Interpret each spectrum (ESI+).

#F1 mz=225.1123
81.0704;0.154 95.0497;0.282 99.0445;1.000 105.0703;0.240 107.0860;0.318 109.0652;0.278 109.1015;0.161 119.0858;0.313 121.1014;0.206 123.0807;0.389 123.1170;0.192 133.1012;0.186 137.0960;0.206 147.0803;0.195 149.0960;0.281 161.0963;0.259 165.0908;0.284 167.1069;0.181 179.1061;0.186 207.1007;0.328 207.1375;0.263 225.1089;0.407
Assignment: The ion is C12H17O4+. Confidence 0.99. RT = 224 s.
Peaks: 179.1061 = C11H15O2+ (loss of CH2O2); 167.1069 = C10H15O2+ (loss of C2H2O2); 165.0908 = C10H13O2+ (loss of C2H4O2); 161.0963 = C11H13O+ (loss of CH2O2 + H2O); 149.0960 = C10H13O+ (loss of C2H4O3); 147.0803 = C10H11O+ (loss of C2H6O3); 137.0960 = C9H13O+ (loss of C3H4O3); 123.1170 = C9H15+; 119.0858 = C9H11+; 109.1015 = C8H13+; 109.0652 = C7H9O+; 107.0860 = C8H11+; 105.0703 = C8H9+; 99.0445 = C5H7O2+; 95.0497 = C6H7O+; 81.0704 = C6H9+

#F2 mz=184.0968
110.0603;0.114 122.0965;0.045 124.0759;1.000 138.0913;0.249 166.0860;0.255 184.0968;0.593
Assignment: Likely formula C9H13NO3 ([M+H]+, ion C9H14NO3+). Confidence 0.91. RT = 230 s.
Peaks: 184.0968 = C9H14NO3+ (precursor); 166.0860 = C9H12NO2+ (loss of H2O); 138.0913 = C8H12NO+ (loss of CH2O2); 124.0759 = C7H10NO+ (loss of C2H4O2); 122.0965 = C8H12N+ (loss of CH2O3); 110.0603 = C6H8NO+ (loss of C3H6O2)
Structure candidates for C9H13NO3 [M+H]+, most likely first: 0.07 CC1(C)OC(=O)C2C(=O)NCCC21; 0.04 O=C(O)CC12CCCN1C(=O)CC2 (in silico); 0.89 not listed

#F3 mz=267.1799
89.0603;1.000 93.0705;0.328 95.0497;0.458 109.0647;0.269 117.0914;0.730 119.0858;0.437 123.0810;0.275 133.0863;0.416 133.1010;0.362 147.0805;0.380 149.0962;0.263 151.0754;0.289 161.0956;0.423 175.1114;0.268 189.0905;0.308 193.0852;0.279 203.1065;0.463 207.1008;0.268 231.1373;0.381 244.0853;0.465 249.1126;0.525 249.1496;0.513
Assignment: Likely formula C12H26O6 ([M+H]+, ion C12H27O6+). Likely class: Organooxygen compounds. Confidence 0.97. RT = 233 s.
Peaks: 151.0754 = C9H11O2+; 149.0962 = C10H13O+; 119.0858 = C9H11+; 117.0914 = C6H13O2+; 109.0647 = C7H9O+; 95.0497 = C6H7O+; 93.0705 = C7H9+; 89.0603 = C4H9O2+
Structure candidates for C12H26O6 [M+H]+, most likely first: 0.26 3,6,9,12,15-Pentaoxaheptadecan-1-ol, CCOCCOCCOCCOCCOCCO; 0.74 not listed

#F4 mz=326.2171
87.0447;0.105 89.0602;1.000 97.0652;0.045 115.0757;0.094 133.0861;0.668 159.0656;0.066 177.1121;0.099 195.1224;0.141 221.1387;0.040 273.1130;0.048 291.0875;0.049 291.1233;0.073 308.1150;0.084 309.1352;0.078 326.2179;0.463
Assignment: Likely formula C14H28O7 ([M+NH4]+, ion C14H32NO7+). Confidence 0.96. RT = 234 s.
Peaks: 326.2179 = C14H32NO7+ (precursor); 221.1387 = C10H21O5+; 195.1224 = C8H19O5+; 177.1121 = C8H17O4+; 159.0656 = C7H11O4+; 115.0757 = C6H11O2+; 97.0652 = C6H9O+; 89.0602 = C4H9O2+; 87.0447 = C4H7O2+
Structure candidates for C14H28O7 [M+NH4]+, most likely first: 0.13 C=COCCOCCOCCOCCOCCOCCO; 0.03 21-Crown-7, C1COCCOCCOCCOCCOCCOCCO1; 0.84 not listed

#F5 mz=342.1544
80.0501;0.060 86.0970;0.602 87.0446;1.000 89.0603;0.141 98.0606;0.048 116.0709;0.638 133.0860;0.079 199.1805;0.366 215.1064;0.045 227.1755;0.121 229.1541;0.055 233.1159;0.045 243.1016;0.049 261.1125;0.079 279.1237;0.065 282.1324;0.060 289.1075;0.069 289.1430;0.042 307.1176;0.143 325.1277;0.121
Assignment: The ion is C16H24NO7+. Confidence 0.97. RT = 235 s.
Peaks: 307.1176 = C16H19O6+ (loss of H2O + NH3); 289.1075 = C16H17O5+ (loss of 2 H2O + NH3); 279.1237 = C15H19O5+ (loss of CH5NO2); 261.1125 = C15H17O4+ (loss of CH7NO3); 243.1016 = C15H15O3+ (loss of CH9NO4); 215.1064 = C14H15O2+; 89.0603 = C4H9O2+; 87.0446 = C4H7O2+

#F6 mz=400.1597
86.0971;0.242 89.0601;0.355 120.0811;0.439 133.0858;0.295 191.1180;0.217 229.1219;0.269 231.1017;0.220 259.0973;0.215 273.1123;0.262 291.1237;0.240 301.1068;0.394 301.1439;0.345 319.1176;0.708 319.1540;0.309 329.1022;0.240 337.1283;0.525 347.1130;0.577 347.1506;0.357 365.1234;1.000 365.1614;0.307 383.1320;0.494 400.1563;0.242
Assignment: The ion is C18H26NO9+. Confidence 1.00. RT = 242 s.
Peaks: 400.1563 = C18H26NO9+ (precursor); 365.1234 = C18H21O8+ (loss of H2O + NH3); 347.1130 = C18H19O7+ (loss of 2 H2O + NH3); 337.1283 = C17H21O7+ (loss of CH5NO2); 329.1022 = C18H17O6+ (loss of H9NO3); 319.1176 = C17H19O6+ (loss of CH7NO3); 301.1068 = C17H17O5+ (loss of CH9NO4); 291.1237 = C16H19O5+; 273.1123 = C16H17O4+; 259.0973 = C15H15O4+; 231.1017 = C14H15O3+; 229.1219 = C15H17O2+; 89.0601 = C4H9O2+

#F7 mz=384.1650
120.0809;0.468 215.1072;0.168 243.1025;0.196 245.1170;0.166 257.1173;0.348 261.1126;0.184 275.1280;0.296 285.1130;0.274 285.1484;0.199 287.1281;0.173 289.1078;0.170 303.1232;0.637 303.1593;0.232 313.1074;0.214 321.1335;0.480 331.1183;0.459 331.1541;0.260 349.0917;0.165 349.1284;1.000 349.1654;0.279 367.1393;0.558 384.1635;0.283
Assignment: The ion is C18H26NO8+. Confidence 1.00. RT = 252 s.
Peaks: 384.1635 = C18H26NO8+ (precursor); 367.1393 = C18H23O8+ (loss of NH3); 349.1284 = C18H21O7+ (loss of H2O + NH3); 331.1183 = C18H19O6+ (loss of 2 H2O + NH3); 321.1335 = C17H21O6+ (loss of CH5NO2); 313.1074 = C18H17O5+ (loss of H9NO3); 303.1232 = C17H19O5+ (loss of CH7NO3); 289.1078 = C16H17O5+ (loss of C2H9NO3); 287.1281 = C17H19O4+ (loss of CH7NO4); 285.1130 = C17H17O4+ (loss of CH9NO4); 275.1280 = C16H19O4+; 261.1126 = C15H17O4+; 257.1173 = C16H17O3+; 245.1170 = C15H17O3+; 243.1025 = C15H15O3+; 215.1072 = C14H15O2+

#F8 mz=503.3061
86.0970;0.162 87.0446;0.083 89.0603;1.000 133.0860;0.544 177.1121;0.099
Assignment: C22H46O12, seen as [M+H]+. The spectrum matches undecaethylene glycol, OCCOCCOCCOCCOCCOCCOCCOCCOCCOCCOCCO (MSI level 2). RT = 253 s.
Peaks: 177.1121 = C8H17O4+ from *CCOCCOCCOCCO; 89.0603 = C4H9O2+ from *CCOCCO; 87.0446 = C4H7O2+

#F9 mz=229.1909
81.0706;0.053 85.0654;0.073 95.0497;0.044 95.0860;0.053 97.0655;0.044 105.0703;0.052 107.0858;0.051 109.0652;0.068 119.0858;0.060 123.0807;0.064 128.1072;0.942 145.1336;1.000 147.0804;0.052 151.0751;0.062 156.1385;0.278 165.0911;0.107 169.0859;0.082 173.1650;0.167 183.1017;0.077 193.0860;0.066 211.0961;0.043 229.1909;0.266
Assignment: Likely formula C12H24N2O2 ([M+H]+, ion C12H25N2O2+). Confidence 0.97. RT = 259 s.
Peaks: 229.1909 = C12H25N2O2+ (precursor); 173.1650 = C9H21N2O+ (loss of C3H4O); 156.1385 = C9H18NO+ (loss of C3H7NO); 145.1336 = C7H17N2O+ (loss of C5H8O); 128.1072 = C7H14NO+; 119.0858 = C9H11+; 109.0652 = C7H9O+; 107.0858 = C8H11+; 105.0703 = C8H9+; 97.0655 = C6H9O+; 95.0860 = C7H11+; 95.0497 = C6H7O+; 85.0654 = C5H9O+; 81.0706 = C6H9+

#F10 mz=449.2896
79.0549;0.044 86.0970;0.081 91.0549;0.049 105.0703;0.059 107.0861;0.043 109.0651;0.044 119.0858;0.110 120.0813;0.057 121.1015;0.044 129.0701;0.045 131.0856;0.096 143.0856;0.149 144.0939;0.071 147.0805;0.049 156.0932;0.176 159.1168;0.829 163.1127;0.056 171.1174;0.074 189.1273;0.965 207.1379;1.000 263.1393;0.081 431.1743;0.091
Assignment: The ion is C26H41O6+. Confidence 0.94. RT = 260 s.
Peaks: 207.1379 = C13H19O2+; 189.1273 = C13H17O+; 171.1174 = C13H15+; 163.1127 = C11H15O+; 159.1168 = C12H15+; 156.0932 = C12H12+•; 147.0805 = C10H11O+; 143.0856 = C11H11+; 129.0701 = C10H9+; 119.0858 = C9H11+; 109.0651 = C7H9O+; 107.0861 = C8H11+; 105.0703 = C8H9+; 91.0549 = C7H7+; 79.0549 = C6H7+

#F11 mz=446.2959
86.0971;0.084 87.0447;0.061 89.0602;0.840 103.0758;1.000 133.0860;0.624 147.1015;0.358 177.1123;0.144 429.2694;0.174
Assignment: Likely formula C19H40O10 ([M+NH4]+, ion C19H44NO10+). Likely class: Organooxygen compounds. Confidence 0.96. RT = 263 s.
Peaks: 429.2694 = C19H41O10+ (loss of NH3); 177.1123 = C8H17O4+; 147.1015 = C7H15O3+; 103.0758 = C5H11O2+; 89.0602 = C4H9O2+; 87.0447 = C4H7O2+
Structure candidates for C19H40O10 [M+NH4]+, most likely first: 0.50 nonaethylene glycol monomethyl ether, COCCOCCOCCOCCOCCOCCOCCOCCOCCO; 0.50 not listed

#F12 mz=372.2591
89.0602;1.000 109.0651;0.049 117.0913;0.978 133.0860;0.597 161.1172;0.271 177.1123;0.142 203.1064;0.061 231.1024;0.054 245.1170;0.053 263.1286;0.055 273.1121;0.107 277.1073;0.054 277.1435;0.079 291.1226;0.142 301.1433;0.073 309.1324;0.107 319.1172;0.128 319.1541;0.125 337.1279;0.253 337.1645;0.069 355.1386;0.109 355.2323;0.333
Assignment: Likely formula C16H34O8 ([M+NH4]+, ion C16H38NO8+). Likely class: Organooxygen compounds. Confidence 0.98. RT = 267 s.
Peaks: 355.2323 = C16H35O8+ (loss of NH3); 203.1064 = C13H15O2+; 177.1123 = C8H17O4+; 161.1172 = C8H17O3+; 117.0913 = C6H13O2+; 109.0651 = C7H9O+; 89.0602 = C4H9O2+
Structure candidates for C16H34O8 [M+NH4]+, most likely first: 0.44 CCOCCOCCOCCOCCOCCOCCOCCO; 0.56 not listed

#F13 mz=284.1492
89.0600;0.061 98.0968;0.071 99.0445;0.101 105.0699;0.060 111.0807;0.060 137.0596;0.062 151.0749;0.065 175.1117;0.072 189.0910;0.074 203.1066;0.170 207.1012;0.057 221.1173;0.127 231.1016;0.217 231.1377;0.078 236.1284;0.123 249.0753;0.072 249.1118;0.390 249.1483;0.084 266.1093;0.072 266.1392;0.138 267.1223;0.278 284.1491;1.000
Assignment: The ion is C14H22NO5+. Confidence 1.00. RT = 269 s.
Peaks: 284.1491 = C14H22NO5+ (precursor); 267.1223 = C14H19O5+ (loss of NH3); 266.1392 = C14H20NO4+ (loss of H2O); 249.1118 = C14H17O4+ (loss of H2O + NH3); 236.1284 = C13H18NO3+ (loss of CH4O2); 231.1016 = C14H15O3+ (loss of 2 H2O + NH3); 221.1173 = C13H17O3+ (loss of CH5NO2); 207.1012 = C12H15O3+ (loss of C2H7NO2); 203.1066 = C13H15O2+ (loss of CH7NO3); 189.0910 = C12H13O2+ (loss of C2H9NO3); 175.1117 = C12H15O+; 151.0749 = C9H11O2+; 137.0596 = C8H9O2+; 111.0807 = C7H11O+; 105.0699 = C8H9+; 99.0445 = C5H7O2+; 89.0600 = C4H9O2+

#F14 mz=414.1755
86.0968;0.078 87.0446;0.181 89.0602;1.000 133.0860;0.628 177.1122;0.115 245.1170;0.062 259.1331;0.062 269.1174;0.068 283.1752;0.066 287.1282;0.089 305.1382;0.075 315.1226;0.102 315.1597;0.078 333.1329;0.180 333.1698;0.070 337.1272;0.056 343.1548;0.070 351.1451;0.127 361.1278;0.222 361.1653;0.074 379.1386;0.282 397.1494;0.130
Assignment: The ion is C19H28NO9+. Confidence 1.00. RT = 269 s.
Peaks: 397.1494 = C19H25O9+ (loss of NH3); 379.1386 = C19H23O8+ (loss of H2O + NH3); 361.1278 = C19H21O7+ (loss of 2 H2O + NH3); 351.1451 = C18H23O7+ (loss of CH5NO2); 333.1329 = C18H21O6+ (loss of CH7NO3); 315.1226 = C18H19O5+ (loss of CH9NO4); 305.1382 = C17H21O5+; 287.1282 = C17H19O4+; 269.1174 = C17H17O3+; 259.1331 = C16H19O3+; 245.1170 = C15H17O3+; 177.1122 = C8H17O4+; 89.0602 = C4H9O2+; 87.0446 = C4H7O2+

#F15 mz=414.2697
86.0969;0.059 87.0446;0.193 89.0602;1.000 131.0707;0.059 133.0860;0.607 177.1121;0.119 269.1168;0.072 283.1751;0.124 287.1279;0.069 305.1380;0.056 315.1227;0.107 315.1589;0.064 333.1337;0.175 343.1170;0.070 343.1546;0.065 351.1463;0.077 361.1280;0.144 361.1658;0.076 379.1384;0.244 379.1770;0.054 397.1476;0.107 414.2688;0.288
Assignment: Likely formula C18H36O9 ([M+NH4]+, ion C18H40NO9+). Confidence 0.93. RT = 271 s.
Peaks: 414.2688 = C18H40NO9+ (precursor); 283.1751 = C12H27O7+; 177.1121 = C8H17O4+; 131.0707 = C6H11O3+; 89.0602 = C4H9O2+; 87.0446 = C4H7O2+
Structure candidates for C18H36O9 [M+NH4]+, most likely first: 0.27 C=COCCOCCOCCOCCOCCOCCOCCOCCO; 0.73 not listed

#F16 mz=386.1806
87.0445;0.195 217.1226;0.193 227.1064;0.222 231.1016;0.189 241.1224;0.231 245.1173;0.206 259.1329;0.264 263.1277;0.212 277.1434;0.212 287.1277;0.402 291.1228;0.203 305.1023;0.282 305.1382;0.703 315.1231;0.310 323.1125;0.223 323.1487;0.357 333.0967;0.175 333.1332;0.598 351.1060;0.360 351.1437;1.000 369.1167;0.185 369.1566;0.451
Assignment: Likely formula C18H24O8 ([M+NH4]+, ion C18H28NO8+). Confidence 0.96. RT = 273 s.
Peaks: 351.1437 = C18H23O7+ (loss of H2O + NH3); 333.1332 = C18H21O6+ (loss of 2 H2O + NH3); 323.1487 = C17H23O6+ (loss of CH5NO2); 323.1125 = C16H19O7+ (loss of C2H9NO); 315.1231 = C18H19O5+ (loss of H9NO3); 305.1382 = C17H21O5+ (loss of CH7NO3); 305.1023 = C16H17O6+ (loss of C2H11NO2); 291.1228 = C16H19O5+ (loss of C2H9NO3); 287.1277 = C17H19O4+ (loss of CH9NO4); 277.1434 = C16H21O4+; 263.1277 = C15H19O4+; 259.1329 = C16H19O3+; 245.1173 = C15H17O3+; 241.1224 = C16H17O2+; 227.1064 = C15H15O2+; 217.1226 = C14H17O2+; 87.0445 = C4H7O2+

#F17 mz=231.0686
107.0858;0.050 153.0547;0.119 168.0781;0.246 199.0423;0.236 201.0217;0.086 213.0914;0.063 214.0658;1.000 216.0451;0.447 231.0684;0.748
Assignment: Likely formula C10H14O4S ([M+H]+, ion C10H15O4S+). Likely class: Benzene and substituted derivatives. Confidence 0.97. RT = 274 s.
Peaks: 231.0684 = C10H15O4S+ (precursor); 216.0451 = C9H12O4S+•; 214.0658 = C10H14O3S+•; 201.0217 = C8H9O4S+ (loss of C2H6); 199.0423 = C9H11O3S+ (loss of CH4O); 168.0781 = C9H12O3+•; 153.0547 = C8H9O3+ (loss of C2H6OS); 107.0858 = C8H11+
Structure candidates for C10H14O4S [M+H]+, most likely first: 0.14 1,2,3-trimethoxy-5-methylsulfinylbenzene, COc1cc(S(C)=O)cc(OC)c1OC; 0.09 COc1cc(OC)c([S+](C)[O-])cc1OC (in silico); 0.03 COc1cc([S+](C)[O-])c(C)c(O)c1OC (in silico); 0.74 not listed

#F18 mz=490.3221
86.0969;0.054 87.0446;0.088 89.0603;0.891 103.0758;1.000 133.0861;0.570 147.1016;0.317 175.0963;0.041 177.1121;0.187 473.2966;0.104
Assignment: The ion is C21H48NO11+. Likely class: Organooxygen compounds. Confidence 1.00. RT = 275 s.
Peaks: 473.2966 = C21H45O11+ (loss of NH3); 177.1121 = C8H17O4+; 175.0963 = C8H15O4+; 147.1016 = C7H15O3+; 103.0758 = C5H11O2+; 89.0603 = C4H9O2+; 87.0446 = C4H7O2+

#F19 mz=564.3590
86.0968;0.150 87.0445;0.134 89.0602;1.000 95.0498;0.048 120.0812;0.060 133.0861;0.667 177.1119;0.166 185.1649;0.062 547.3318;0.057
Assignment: Best structure, with high confidence: dodecaethylene glycol, OCCOCCOCCOCCOCCOCCOCCOCCOCCOCCOCCOCCO (C24H50O13, [M+NH4]+). Likely class: Organooxygen compounds. Confidence 0.95. RT = 277 s.
Peaks: 547.3318 = C24H51O13+ (loss of NH3); 177.1119 = C8H17O4+ from *CCOCCOCCOCCO; 95.0498 = C6H7O+; 89.0602 = C4H9O2+ from *CCOCCO; 87.0445 = C4H7O2+
Structure candidates for C24H50O13 [M+NH4]+, most likely first: 0.95 dodecaethylene glycol, OCCOCCOCCOCCOCCOCCOCCOCCOCCOCCOCCOCCO; 0.05 not listed

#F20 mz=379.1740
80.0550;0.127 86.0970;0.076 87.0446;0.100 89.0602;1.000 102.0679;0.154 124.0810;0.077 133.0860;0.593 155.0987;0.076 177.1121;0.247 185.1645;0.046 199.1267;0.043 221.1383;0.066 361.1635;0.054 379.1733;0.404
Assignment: Likely formula C20H26O7 ([M+H]+, ion C20H27O7+). Confidence 0.91. RT = 297 s.
Peaks: 379.1733 = C20H27O7+ (precursor); 221.1383 = C10H21O5+; 177.1121 = C8H17O4+; 89.0602 = C4H9O2+; 87.0446 = C4H7O2+

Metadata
Source given for the study: environmental samples
MS platform: Q Exactive
Preparation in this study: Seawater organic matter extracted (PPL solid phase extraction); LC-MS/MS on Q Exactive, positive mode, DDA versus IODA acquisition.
Method: IODA acquisition, positive mode
Material: seawater dissolved organic matter
Title: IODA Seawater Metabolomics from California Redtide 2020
